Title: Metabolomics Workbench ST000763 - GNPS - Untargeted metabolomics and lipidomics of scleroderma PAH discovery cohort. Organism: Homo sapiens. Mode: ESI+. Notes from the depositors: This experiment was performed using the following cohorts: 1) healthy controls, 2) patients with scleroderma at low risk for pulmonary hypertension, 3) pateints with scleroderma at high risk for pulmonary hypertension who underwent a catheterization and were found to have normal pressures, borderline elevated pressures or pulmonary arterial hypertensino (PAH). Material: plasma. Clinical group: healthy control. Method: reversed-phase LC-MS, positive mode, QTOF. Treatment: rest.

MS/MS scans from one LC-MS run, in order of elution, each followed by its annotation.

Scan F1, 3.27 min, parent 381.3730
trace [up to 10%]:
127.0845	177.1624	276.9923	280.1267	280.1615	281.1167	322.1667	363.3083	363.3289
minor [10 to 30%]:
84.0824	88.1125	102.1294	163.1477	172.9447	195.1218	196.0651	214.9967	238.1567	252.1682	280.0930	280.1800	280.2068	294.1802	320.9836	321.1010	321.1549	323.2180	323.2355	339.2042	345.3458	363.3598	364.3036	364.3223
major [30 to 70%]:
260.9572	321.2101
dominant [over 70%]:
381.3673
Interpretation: No confident match or formula.

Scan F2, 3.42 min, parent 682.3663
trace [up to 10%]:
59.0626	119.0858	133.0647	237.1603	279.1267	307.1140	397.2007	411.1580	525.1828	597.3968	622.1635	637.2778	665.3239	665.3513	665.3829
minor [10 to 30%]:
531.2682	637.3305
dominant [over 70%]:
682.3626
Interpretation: Unknown.

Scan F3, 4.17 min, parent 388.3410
trace [up to 10%]:
71.0874	83.0506	101.0612	371.2261
minor [10 to 30%]:
111.0441 [C6H7O2+]	147.0657 [C6H11O4+]	241.1801	259.1893 [C14H27O4+]	388.3437 [C22H46NO4+ precursor]
major [30 to 70%]:
129.0544 [C6H9O3+]
dominant [over 70%]:
371.3150 [C22H43O4+ loss of NH3]
Interpretation: The ion is C22H46NO4+. Confidence 1.00.

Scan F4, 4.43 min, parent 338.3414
trace [up to 10%]:
55.0574	57.0726	69.0720	71.0869 [C5H11+]	81.0713	83.0868 [C6H11+]	93.0708 [C7H9+]	95.0865 [C7H11+]	97.1018 [C7H13+]	100.0762 [C5H10NO+]	107.0861 [C8H11+]	109.1017 [C8H13+]	111.0809 [C7H11O+]	111.1173 [C8H15+]	114.0912 [C6H12NO+]	121.1010 [C9H13+]	123.1177 [C9H15+]	125.0966 [C8H13O+]	128.1068 [C7H14NO+]	135.1168 [C10H15+]	139.1119 [C9H15O+]	142.1226 [C8H16NO+]	149.1324 [C11H17+]	163.1476 [C12H19+]	177.1638 [C13H21+]	184.1697 [C11H22NO+]	198.1859 [C12H24NO+]	212.2008 [C13H26NO+]	226.2168 [C14H28NO+]	240.2322 [C15H30NO+ loss of C7H14]	254.2480 [C16H32NO+ loss of C6H12]	268.2643	282.2801
minor [10 to 30%]:
303.3049 [C22H39+ loss of H2O + NH3]	321.3163 [C22H41O+ loss of NH3]
dominant [over 70%]:
338.3424 [C22H44NO+ precursor]
Interpretation: [M+H]+ of FA 22:1 amide, C22H43NO; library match, given at the level the spectrum supports.

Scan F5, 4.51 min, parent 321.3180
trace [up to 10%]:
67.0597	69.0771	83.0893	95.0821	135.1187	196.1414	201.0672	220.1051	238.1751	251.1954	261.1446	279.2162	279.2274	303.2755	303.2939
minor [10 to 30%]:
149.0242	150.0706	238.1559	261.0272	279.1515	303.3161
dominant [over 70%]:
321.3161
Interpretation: Not annotated.

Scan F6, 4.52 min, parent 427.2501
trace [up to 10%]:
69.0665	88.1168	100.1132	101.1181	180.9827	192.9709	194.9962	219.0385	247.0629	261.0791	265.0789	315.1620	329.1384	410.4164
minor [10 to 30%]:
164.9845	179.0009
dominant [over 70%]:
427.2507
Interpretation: Unknown.

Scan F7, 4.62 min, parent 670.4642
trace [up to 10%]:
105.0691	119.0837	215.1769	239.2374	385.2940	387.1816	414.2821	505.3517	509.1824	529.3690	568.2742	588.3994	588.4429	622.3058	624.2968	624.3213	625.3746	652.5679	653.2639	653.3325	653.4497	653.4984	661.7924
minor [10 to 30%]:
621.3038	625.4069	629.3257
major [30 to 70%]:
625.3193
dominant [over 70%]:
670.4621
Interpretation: Unassigned.

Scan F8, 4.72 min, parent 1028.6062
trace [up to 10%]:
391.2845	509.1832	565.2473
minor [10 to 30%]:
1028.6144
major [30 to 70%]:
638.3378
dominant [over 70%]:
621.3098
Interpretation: No annotation.

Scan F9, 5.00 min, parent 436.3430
trace [up to 10%]:
71.0886	113.1331 [C8H17+]	261.1520	275.1637	279.1584 [C16H23O4+]	419.3133 [C26H43O4+ loss of NH3]
minor [10 to 30%]:
167.0333 [C8H7O4+]
major [30 to 70%]:
149.0231 [C8H5O3+]	391.2820 [C24H39O4+ loss of C2H7N]
dominant [over 70%]:
436.3408 [C26H46NO4+ precursor]
Interpretation: Ion C26H46NO4+, likely [M+NH4]+ of C26H42O4; structure open. Confidence 0.94.

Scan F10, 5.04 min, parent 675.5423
trace [up to 10%]:
86.0975	124.9997 [C2H6O4P+]	673.3900
minor [10 to 30%]:
657.5339 [C37H74N2O5P+ loss of H2O]
dominant [over 70%]:
184.0726 [C5H15NO4P+]	675.5413 [C37H76N2O6P+ precursor]
Interpretation: [M+H]+ of SM 32:1;O2, C37H75N2O6P (rule-based lipid annotation).

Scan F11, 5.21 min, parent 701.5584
trace [up to 10%]:
86.0981	125.0005 [C2H6O4P+]	699.3215
minor [10 to 30%]:
683.5486 [C39H76N2O5P+ loss of H2O]
dominant [over 70%]:
184.0732 [C5H15NO4P+]	701.5570 [C39H78N2O6P+ precursor]
Interpretation: Fragments are those of a sphingomyelin. Mass fits SM 34:2;O2, C39H77N2O6P, as [M+H]+.

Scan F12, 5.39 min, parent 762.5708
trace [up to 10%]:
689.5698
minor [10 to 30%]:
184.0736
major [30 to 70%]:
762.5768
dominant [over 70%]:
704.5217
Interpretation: Not annotated.

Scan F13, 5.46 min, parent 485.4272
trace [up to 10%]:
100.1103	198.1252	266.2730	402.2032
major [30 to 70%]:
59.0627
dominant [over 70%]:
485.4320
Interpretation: No confident match or formula.

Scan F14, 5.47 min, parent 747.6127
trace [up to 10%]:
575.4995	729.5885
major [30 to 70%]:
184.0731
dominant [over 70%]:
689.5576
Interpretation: No confident match or formula.

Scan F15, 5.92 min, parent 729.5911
trace [up to 10%]:
86.0979	125.0000 [C2H6O4P+]	166.0627	184.8555	184.9616	185.1673	528.5118	727.2605
minor [10 to 30%]:
711.5770 [C41H80N2O5P+ loss of H2O]
dominant [over 70%]:
184.0728 [C5H15NO4P+]	729.5855 [C41H82N2O6P+ precursor]
Interpretation: sphingomyelin; SM 36:2;O2; C41H81N2O6P; [M+H]+. Sum composition; the individual chains are not resolved.

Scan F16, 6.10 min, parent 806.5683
trace [up to 10%]:
86.0980	125.0001 [C2H6O4P+]	496.3389 [C24H51NO7P+]	623.4965	803.9947
minor [10 to 30%]:
184.0727 [C5H15NO4P+]
dominant [over 70%]:
806.5660 [C46H81NO8P+ precursor]
Interpretation: Level 3: PC 38:6 | C46H80NO8P | [M+H]+. Only the total of carbons and double bonds is known.

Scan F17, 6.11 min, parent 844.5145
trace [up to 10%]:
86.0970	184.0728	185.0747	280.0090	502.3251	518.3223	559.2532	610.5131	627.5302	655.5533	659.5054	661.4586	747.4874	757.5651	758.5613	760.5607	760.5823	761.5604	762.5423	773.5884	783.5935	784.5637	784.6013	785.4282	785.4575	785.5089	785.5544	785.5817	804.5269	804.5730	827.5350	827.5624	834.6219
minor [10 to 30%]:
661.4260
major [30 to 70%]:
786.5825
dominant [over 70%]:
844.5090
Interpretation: No confident match or formula.

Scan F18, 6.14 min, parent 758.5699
trace [up to 10%]:
86.0980	125.0000 [C2H6O4P+]	166.0631	184.8582	184.9662	185.0639	185.1682	478.3290	496.3393 [C24H51NO7P+]	502.3285	575.5037	756.1497
major [30 to 70%]:
184.0725 [C5H15NO4P+]
dominant [over 70%]:
758.5651 [C42H81NO8P+ precursor]
Interpretation: [M+H]+ of PC 34:2, C42H80NO8P (rule-based lipid annotation). Sum composition; the individual chains are not resolved.
